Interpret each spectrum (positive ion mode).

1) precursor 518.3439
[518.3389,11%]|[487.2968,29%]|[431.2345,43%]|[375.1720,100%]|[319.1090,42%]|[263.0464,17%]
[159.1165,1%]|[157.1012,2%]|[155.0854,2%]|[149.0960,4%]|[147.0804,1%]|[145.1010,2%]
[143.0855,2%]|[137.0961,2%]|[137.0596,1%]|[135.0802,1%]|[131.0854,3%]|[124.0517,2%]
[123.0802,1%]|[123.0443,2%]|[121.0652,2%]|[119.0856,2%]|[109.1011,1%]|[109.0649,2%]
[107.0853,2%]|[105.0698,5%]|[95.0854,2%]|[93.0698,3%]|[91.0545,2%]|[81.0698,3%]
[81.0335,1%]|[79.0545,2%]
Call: No annotation. Elutes at 6.1 min.

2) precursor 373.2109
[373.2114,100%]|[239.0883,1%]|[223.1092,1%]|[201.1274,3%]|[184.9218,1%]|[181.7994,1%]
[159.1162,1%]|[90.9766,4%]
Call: Not annotated. Elutes at 6.3 min.

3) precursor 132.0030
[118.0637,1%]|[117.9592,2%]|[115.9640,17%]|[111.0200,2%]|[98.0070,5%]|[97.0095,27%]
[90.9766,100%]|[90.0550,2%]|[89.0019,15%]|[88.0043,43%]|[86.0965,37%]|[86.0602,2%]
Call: Unknown. Elutes at 6.7 min.

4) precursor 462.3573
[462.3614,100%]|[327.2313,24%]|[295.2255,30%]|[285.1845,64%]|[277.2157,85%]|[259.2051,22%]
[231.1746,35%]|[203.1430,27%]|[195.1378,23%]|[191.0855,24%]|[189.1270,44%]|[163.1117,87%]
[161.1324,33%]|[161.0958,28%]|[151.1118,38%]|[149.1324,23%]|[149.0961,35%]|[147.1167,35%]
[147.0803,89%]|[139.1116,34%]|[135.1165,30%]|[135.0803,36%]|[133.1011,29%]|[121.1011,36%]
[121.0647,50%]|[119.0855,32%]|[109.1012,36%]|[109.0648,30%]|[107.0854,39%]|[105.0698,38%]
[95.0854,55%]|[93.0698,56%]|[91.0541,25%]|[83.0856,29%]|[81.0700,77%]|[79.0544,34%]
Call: Not annotated. Elutes at 6.7 min.

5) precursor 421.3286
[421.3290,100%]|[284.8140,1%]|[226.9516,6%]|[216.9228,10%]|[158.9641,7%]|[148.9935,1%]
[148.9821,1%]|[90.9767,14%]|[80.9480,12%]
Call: Unknown. Elutes at 7.1 min.

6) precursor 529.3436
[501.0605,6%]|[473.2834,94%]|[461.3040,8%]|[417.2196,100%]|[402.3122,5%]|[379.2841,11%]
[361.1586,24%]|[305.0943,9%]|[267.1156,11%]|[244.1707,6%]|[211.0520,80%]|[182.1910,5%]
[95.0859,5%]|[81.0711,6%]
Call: No confident match or formula. Elutes at 7.2 min.

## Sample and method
Organism or sample type: Homo sapiens
Instrument: Q Exactive
Method: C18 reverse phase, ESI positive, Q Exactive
Extract: methanol-water (1:1)
Material: tooth powder
Clinical group: no disease reported
Dataset: phase2 1000 teeth
Tags: Teeth, Stains
